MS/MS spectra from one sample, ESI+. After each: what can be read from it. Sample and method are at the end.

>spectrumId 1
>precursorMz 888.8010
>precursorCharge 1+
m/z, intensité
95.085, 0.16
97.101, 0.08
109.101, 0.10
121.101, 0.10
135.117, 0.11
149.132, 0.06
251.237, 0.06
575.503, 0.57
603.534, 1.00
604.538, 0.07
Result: triacylglycerol; TG 53:3; C56H102O6; [M+NH4]+. Only the total of carbons and double bonds is known. Elutes at 1273 s. CE 30.
Peak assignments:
- 603.534 C39H71O4+
- 575.503 C37H67O4+
- 251.237 C17H31O+
- 149.132 C11H17+
- 135.117 C10H15+
- 121.101 C9H13+
- 109.101 C8H13+
- 97.101 C7H13+
- 95.085 C7H11+

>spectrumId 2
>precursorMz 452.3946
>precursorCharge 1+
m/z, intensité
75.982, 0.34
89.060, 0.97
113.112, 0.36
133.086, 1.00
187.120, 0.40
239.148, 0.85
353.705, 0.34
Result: Composition C24H54NO6+; not identified further. Class: Organooxygen compounds. Elutes at 1274 s. CE 30.
Peak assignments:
- 239.148 C10H23O6+

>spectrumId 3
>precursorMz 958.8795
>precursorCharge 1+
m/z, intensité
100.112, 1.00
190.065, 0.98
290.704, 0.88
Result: Composition C61H116NO6+; not identified further. Class: Glycerolipids. Elutes at 1275 s. CE 30.
Peak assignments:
- 190.065 C14H8N+

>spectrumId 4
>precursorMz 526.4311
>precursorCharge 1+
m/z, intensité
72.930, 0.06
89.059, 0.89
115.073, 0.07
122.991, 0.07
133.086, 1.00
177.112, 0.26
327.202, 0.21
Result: Ion C27H60NO8+, likely [M+NH4]+ of C27H56O8; structure open. Class: Organooxygen compounds. Elutes at 1275 s. CE 30.
Ranked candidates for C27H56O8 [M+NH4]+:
- CCCCCCCCCCCCCOCCOCCOCCOCCOCCOCCOCCO (0.19)
- CCCCCCCCCCCC(C)OCCOCCOCCOCCOCCOCCOCCO (in silico) (0.10)
- none of these (0.71)
Peak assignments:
- 122.991 C2H3O6+

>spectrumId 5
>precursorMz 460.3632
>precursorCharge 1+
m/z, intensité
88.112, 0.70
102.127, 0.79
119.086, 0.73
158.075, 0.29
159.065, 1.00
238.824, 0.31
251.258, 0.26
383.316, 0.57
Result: Composition C25H50NO6+; not identified further. Elutes at 1275 s. CE 30.
Peak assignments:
- 383.316 C23H43O4+ loss of C2H7NO2
- 159.065 C7H11O4+
- 119.086 C9H11+

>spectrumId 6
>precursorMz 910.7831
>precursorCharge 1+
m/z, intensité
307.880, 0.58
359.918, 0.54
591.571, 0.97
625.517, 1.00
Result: Composition C56H105NNaO6+; not identified further. Another ion of the same compound would help confirm this. Elutes at 1275 s. CE 30.
Peak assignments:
- 625.517 C39H70NaO4+
- 591.571 C39H75O3+

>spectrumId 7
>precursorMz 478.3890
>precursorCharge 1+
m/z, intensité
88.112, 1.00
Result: Composition C29H52NO4+; not identified further. Elutes at 1276 s. CE 30.
Peak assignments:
- 88.112 C5H14N+

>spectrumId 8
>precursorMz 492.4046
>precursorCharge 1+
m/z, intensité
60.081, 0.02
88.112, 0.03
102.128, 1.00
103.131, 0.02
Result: Ion formula probably C30H54NO4+. Elutes at 1276 s. CE 30.
Peak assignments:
- 102.128 C6H16N+

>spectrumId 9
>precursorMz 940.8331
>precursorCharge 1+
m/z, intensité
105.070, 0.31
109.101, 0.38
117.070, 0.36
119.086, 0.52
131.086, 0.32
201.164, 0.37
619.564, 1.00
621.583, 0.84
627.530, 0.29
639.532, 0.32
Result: Composition C60H110NO6+; not identified further. Class: Glycerolipids. Elutes at 1276 s. CE 30.
Peak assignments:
- 639.532 C42H71O4+
- 621.583 C43H75NO+•
- 619.564 C40H75O4+
- 201.164 C15H21+
- 131.086 C10H11+
- 119.086 C9H11+
- 117.070 C9H9+
- 109.101 C8H13+
- 105.070 C8H9+

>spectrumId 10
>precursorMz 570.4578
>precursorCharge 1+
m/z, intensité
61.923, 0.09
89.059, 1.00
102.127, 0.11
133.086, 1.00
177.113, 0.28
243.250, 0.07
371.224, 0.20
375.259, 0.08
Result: Ion C29H64NO9+, likely [M+NH4]+ of C29H60O9; structure open. Class: Organooxygen compounds. Elutes at 1276 s. CE 30.
Ranked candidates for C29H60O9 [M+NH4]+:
- CCCCCCCCCCCC(C)OCCOCCOCCOCCOCCOCCOCCOCCO (0.26)
- CCCCCCCCCCCCCOCCOCCOCCOCCOCCOCCOCCOCCO (0.14)
- CCCCCCCCCCC(CC)OCCOCCOCCOCCOCCOCCOCCOCCO (in silico) (0.04)
- CCCCCCC(CCCCCC)OCCOCCOCCOCCOCCOCCOCCOCCO (in silico) (0.03)
- none of these (0.53)
Peak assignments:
- 177.113 C8H17O4+
- 133.086 C6H13O3+
- 89.059 C4H9O2+

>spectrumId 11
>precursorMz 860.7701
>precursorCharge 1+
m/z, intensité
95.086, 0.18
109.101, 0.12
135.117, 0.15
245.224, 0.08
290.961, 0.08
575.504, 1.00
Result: Ion C54H102NO6+, likely [M+NH4]+ of C54H98O6; structure open. Class: Glycerolipids. Elutes at 1276 s. CE 30.
Peak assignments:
- 575.504 C37H67O4+
- 135.117 C10H15+
- 109.101 C8H13+
- 95.086 C7H11+

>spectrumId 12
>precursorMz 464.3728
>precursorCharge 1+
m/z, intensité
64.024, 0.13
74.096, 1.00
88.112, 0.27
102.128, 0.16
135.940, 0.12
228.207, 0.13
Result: Composition C28H50NO4+; not identified further. Elutes at 1277 s. CE 30.
Peak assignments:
- 102.128 C6H16N+
- 88.112 C5H14N+
- 74.096 C4H12N+

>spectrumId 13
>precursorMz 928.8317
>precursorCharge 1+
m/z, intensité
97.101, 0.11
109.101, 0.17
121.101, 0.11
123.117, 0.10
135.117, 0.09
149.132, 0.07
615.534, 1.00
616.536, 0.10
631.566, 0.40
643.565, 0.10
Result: Lipid: TG 56:4 (C59H106O6, [M+NH4]+). Only the total of carbons and double bonds is known. Elutes at 1278 s. CE 30.
Peak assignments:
- 643.565 C42H75O4+
- 631.566 C41H75O4+
- 615.534 C40H71O4+
- 149.132 C11H17+
- 135.117 C10H15+
- 123.117 C9H15+
- 121.101 C9H13+
- 109.101 C8H13+
- 97.101 C7H13+

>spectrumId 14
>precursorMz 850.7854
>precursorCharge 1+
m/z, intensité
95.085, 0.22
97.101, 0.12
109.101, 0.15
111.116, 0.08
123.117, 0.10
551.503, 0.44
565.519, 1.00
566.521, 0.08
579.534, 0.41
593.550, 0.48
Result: Ion C53H104NO6+, likely [M+NH4]+ of C53H100O6; structure open. Class: Glycerolipids. Elutes at 1278 s. CE 30.
Peak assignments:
- 593.550 C38H73O4+
- 579.534 C37H71O4+
- 565.519 C36H69O4+
- 551.503 C35H67O4+
- 123.117 C9H15+
- 111.116 C8H15+
- 109.101 C8H13+
- 97.101 C7H13+
- 95.085 C7H11+

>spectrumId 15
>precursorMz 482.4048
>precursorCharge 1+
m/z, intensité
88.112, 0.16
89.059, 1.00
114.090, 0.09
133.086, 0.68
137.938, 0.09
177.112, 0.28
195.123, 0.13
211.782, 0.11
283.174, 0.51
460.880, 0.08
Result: Ion C25H56NO7+, likely [M+NH4]+ of C25H52O7; structure open. Class: Organooxygen compounds. Elutes at 1278 s. CE 30.
Ranked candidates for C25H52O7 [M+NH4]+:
- CCCCCCCCCCCCCOCCOCCOCCOCCOCCOCCO (0.28)
- CCCCCCCCCCCC(C)OCCOCCOCCOCCOCCOCCO (in silico) (0.06)
- none of these (0.66)
Peak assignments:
- 283.174 C12H27O7+
- 195.123 C8H19O5+

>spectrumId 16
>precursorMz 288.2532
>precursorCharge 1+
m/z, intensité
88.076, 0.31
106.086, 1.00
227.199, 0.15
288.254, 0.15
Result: Lauryl diethanolamide, CCCCCCCCCCCC(=O)N(CCO)CCO or a close isomer (C16H33NO3, [M+H]+). Elutes at 1278 s. CE 30.
Ranked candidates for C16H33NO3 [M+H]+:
- Lauryl diethanolamide, CCCCCCCCCCCC(=O)N(CCO)CCO (0.16)
- none of these (0.84)
Peak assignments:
- 288.254 precursor
- 227.199 C14H27O2+ loss of C2H7NO
- 106.086 C4H12NO2+
- 88.076 C4H10NO+

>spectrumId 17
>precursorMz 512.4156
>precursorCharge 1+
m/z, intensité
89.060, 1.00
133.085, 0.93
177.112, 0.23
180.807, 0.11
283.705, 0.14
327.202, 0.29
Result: Ion C26H58NO8+, likely [M+NH4]+ of C26H54O8; structure open. Class: Organooxygen compounds. Elutes at 1278 s. CE 30.
Ranked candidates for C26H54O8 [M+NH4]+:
- Dodecylheptaglycol, CCCCCCCCCCCCOCCOCCOCCOCCOCCOCCOCCO (0.30)
- CCCCCCCCCCC(C)OCCOCCOCCOCCOCCOCCOCCO (in silico) (0.05)
- none of these (0.65)
Peak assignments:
- 177.112 C8H17O4+
- 133.085 C6H13O3+
- 89.060 C4H9O2+

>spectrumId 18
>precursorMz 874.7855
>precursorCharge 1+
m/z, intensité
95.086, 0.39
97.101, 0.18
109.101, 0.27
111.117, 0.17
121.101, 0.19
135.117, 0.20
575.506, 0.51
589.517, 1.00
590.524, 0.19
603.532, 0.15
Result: Level 3: TG 52:3 | C55H100O6 | [M+NH4]+. Elutes at 1279 s. CE 30.
Peak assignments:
- 590.524 C38H70O4+•
- 589.517 C38H69O4+
- 135.117 C10H15+
- 121.101 C9H13+
- 111.117 C8H15+
- 109.101 C8H13+
- 97.101 C7H13+
- 95.086 C7H11+

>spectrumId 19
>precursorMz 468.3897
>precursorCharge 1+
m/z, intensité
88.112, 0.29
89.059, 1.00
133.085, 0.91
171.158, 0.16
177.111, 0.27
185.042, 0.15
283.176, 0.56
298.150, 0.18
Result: Composition C24H54NO7+; not identified further. Class: Organooxygen compounds. Elutes at 1280 s. CE 30.
Peak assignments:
- 283.176 C12H27O7+

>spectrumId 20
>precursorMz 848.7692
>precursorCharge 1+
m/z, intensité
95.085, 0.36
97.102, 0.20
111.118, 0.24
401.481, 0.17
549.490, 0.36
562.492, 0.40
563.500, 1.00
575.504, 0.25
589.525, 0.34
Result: triacylglycerol; TG 50:2; C53H98O6; [M+NH4]+. Elutes at 1280 s. CE 30.
Peak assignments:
- 575.504 C37H67O4+
- 111.118 C8H15+
- 97.102 C7H13+
- 95.085 C7H11+

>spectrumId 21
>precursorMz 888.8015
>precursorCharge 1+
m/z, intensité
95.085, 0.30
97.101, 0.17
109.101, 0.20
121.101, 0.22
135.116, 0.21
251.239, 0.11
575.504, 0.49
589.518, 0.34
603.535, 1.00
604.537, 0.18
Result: Lipid: TG 53:3 (C56H102O6, [M+NH4]+). Elutes at 1281 s. CE 30.
Peak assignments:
- 603.535 C39H71O4+
- 589.518 C38H69O4+
- 575.504 C37H67O4+
- 135.116 C10H15+
- 121.101 C9H13+
- 109.101 C8H13+
- 97.101 C7H13+
- 95.085 C7H11+

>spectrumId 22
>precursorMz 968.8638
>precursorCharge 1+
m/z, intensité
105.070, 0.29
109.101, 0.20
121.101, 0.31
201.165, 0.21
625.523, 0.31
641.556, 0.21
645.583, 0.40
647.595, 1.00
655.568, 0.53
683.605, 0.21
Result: Composition C62H114NO6+; not identified further. Class: Glycerolipids. Elutes at 1281 s. CE 30.
Peak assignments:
- 647.595 C42H79O4+
- 121.101 C9H13+
- 109.101 C8H13+
- 105.070 C8H9+

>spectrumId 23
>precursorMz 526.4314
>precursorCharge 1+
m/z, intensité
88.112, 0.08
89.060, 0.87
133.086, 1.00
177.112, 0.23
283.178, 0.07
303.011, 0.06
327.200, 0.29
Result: Ion C27H60NO8+, likely [M+NH4]+ of C27H56O8; structure open. Elutes at 1281 s. CE 30.
Ranked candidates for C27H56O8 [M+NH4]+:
- CCCCCCCCCCCCCOCCOCCOCCOCCOCCOCCOCCO (0.19)
- CCCCCCCCCCCC(C)OCCOCCOCCOCCOCCOCCOCCO (in silico) (0.10)
- none of these (0.71)
Peak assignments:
- 327.200 C14H31O8+

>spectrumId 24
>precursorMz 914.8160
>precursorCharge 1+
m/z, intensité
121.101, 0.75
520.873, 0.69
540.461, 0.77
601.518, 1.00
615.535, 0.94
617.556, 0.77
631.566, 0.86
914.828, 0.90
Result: Composition C58H108NO6+; not identified further. Class: Glycerolipids. Elutes at 1281 s. CE 30.
Peak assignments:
- 631.566 C41H75O4+
- 615.535 C40H71O4+
- 601.518 C39H69O4+
- 540.461 C32H62NO5+
- 121.101 C9H13+

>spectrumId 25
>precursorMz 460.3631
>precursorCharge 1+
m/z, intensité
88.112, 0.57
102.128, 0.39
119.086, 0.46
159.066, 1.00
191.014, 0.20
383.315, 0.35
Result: Composition C25H50NO6+; not identified further. Elutes at 1281 s. CE 30.
Peak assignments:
- 383.315 C23H43O4+ loss of C2H7NO2
- 159.066 C7H11O4+
- 119.086 C9H11+

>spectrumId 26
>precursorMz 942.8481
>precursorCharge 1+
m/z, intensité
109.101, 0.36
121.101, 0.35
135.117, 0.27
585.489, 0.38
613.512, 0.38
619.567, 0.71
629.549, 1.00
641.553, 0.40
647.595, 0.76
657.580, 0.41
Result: Level 3: TG 57:4 | C60H108O6 | [M+NH4]+. Only the total of carbons and double bonds is known. Elutes at 1282 s. CE 30.
Peak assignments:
- 657.580 C43H77O4+
- 647.595 C42H79O4+
- 629.549 C41H73O4+
- 619.567 C40H75O4+
- 135.117 C10H15+
- 121.101 C9H13+
- 109.101 C8H13+

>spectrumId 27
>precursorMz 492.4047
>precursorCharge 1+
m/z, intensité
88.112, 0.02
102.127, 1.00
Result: Ion formula probably C30H54NO4+. Elutes at 1282 s. CE 30.
Peak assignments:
- 102.127 C6H16N+

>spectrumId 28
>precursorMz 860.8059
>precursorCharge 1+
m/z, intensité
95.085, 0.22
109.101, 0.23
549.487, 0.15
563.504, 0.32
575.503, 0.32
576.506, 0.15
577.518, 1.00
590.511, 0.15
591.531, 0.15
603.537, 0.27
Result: Ion C55H106NO5+, likely [M+NH4]+ of C55H102O5; structure open. Class: Glycerolipids. Elutes at 1283 s. CE 30.
Peak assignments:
- 577.518 C37H69O4+
- 575.503 C37H67O4+
- 549.487 C35H65O4+
- 109.101 C8H13+
- 95.085 C7H11+

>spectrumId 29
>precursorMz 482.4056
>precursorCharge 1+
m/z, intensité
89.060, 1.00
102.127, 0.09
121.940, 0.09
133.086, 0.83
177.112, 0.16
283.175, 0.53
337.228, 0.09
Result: Ion C25H56NO7+, likely [M+NH4]+ of C25H52O7; structure open. Class: Organooxygen compounds. Elutes at 1284 s. CE 30.
Ranked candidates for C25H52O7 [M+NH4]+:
- CCCCCCCCCCCCCOCCOCCOCCOCCOCCOCCO (0.28)
- CCCCCCCCCCCC(C)OCCOCCOCCOCCOCCOCCO (in silico) (0.06)
- none of these (0.66)
Peak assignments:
- 283.175 C12H27O7+

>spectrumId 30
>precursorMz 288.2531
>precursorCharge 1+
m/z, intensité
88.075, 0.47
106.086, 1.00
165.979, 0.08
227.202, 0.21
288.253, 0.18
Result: Lauryl diethanolamide, CCCCCCCCCCCC(=O)N(CCO)CCO or a close isomer (C16H33NO3, [M+H]+). Elutes at 1284 s. CE 30.
Ranked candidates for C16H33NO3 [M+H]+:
- Lauryl diethanolamide, CCCCCCCCCCCC(=O)N(CCO)CCO (0.16)
- none of these (0.84)
Peak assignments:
- 288.253 precursor
- 106.086 C4H12NO2+
- 88.075 C4H10NO+

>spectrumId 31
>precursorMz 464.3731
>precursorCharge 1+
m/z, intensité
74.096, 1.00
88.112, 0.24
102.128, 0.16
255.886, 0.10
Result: Composition C28H50NO4+; not identified further. Elutes at 1284 s. CE 30.
Peak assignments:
- 102.128 C6H16N+
- 88.112 C5H14N+
- 74.096 C4H12N+

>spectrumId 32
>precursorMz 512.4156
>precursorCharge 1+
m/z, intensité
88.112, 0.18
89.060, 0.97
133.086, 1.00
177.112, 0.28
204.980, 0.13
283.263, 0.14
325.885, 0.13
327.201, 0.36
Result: Ion C26H58NO8+, likely [M+NH4]+ of C26H54O8; structure open. Elutes at 1284 s. CE 30.
Ranked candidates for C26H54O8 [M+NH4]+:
- Dodecylheptaglycol, CCCCCCCCCCCCOCCOCCOCCOCCOCCOCCOCCO (0.30)
- CCCCCCCCCCC(C)OCCOCCOCCOCCOCCOCCOCCO (in silico) (0.05)
- none of these (0.65)
Peak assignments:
- 327.201 C14H31O8+
- 177.112 C8H17O4+
- 133.086 C6H13O3+
- 89.060 C4H9O2+

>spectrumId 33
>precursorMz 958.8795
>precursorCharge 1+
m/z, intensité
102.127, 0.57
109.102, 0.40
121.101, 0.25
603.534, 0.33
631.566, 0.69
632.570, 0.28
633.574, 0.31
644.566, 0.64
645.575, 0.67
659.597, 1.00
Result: Composition C61H116NO6+; not identified further. Class: Glycerolipids. Elutes at 1285 s. CE 30.
Peak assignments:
- 659.597 C43H79O4+
- 631.566 C41H75O4+
- 603.534 C39H71O4+
- 121.101 C9H13+
- 109.102 C8H13+

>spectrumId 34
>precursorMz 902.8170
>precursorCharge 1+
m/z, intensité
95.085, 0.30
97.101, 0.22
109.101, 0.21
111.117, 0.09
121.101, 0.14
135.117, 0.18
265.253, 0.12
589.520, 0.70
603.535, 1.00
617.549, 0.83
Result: Lipid: TG 54:3 (C57H104O6, [M+NH4]+). Only the total of carbons and double bonds is known. Elutes at 1285 s. CE 30.
Peak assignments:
- 617.549 C40H73O4+
- 603.535 C39H71O4+
- 265.253 C18H33O+
- 135.117 C10H15+
- 121.101 C9H13+
- 111.117 C8H15+
- 109.101 C8H13+
- 97.101 C7H13+
- 95.085 C7H11+

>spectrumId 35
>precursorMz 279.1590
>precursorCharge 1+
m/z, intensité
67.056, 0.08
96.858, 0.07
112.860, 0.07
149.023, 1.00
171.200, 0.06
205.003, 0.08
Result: Ion C16H23O4+, likely [M+H]+ of C16H22O4; structure open. Elutes at 1285 s. CE 30.
Ranked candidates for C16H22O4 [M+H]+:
- Dibutyl phthalate, CCCCOC(=O)c1ccccc1C(=O)OCCCC (0.29)
- Octyl hydrogen phthalate, CCCCCCCCOC(=O)c1ccccc1C(=O)O (0.04)
- Diisobutyl phthalate, CC(C)COC(=O)c1ccccc1C(=O)OCC(C)C (0.04)
- none of these (0.63)
Peak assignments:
- 149.023 C8H5O3+

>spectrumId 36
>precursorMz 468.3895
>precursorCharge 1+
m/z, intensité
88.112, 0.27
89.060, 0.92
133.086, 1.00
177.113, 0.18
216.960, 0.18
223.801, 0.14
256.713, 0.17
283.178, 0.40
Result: Composition C24H54NO7+; not identified further. Class: Organooxygen compounds. Elutes at 1286 s. CE 30.

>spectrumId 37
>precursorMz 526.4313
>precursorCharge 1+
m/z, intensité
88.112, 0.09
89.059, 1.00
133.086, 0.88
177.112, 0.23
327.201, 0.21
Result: Ion C27H60NO8+, likely [M+NH4]+ of C27H56O8; structure open. Elutes at 1287 s. CE 30.
Ranked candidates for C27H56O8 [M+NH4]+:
- CCCCCCCCCCCCCOCCOCCOCCOCCOCCOCCOCCO (0.19)
- CCCCCCCCCCCC(C)OCCOCCOCCOCCOCCOCCOCCO (in silico) (0.10)
- none of these (0.71)
Peak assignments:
- 327.201 C14H31O8+

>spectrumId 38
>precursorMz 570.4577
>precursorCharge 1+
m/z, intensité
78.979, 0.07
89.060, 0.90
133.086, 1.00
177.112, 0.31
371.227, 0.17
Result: Ion C29H64NO9+, likely [M+NH4]+ of C29H60O9; structure open. Class: Organooxygen compounds. Elutes at 1287 s. CE 30.
Ranked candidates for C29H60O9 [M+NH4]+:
- CCCCCCCCCCCC(C)OCCOCCOCCOCCOCCOCCOCCOCCO (0.26)
- CCCCCCCCCCCCCOCCOCCOCCOCCOCCOCCOCCOCCO (0.14)
- CCCCCCCCCCC(CC)OCCOCCOCCOCCOCCOCCOCCOCCO (in silico) (0.04)
- CCCCCCC(CCCCCC)OCCOCCOCCOCCOCCOCCOCCOCCO (in silico) (0.03)
- none of these (0.53)
Peak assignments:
- 371.227 C16H35O9+
- 177.112 C8H17O4+
- 133.086 C6H13O3+
- 89.060 C4H9O2+

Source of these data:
Organism or sample type: Caenorhabditis elegans
Mass spectrometer: Thermo Orbitrap ID-X Tribrid
Method: positive mode lipidomics, C18
Time: day 1 adult
Medium: NGM plates with OP50, 51 mM NaCl
Genotype: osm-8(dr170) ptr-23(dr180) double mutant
Material: whole worms (day 1 adults)
Run details: sample source: C.Elegans tissue
Study: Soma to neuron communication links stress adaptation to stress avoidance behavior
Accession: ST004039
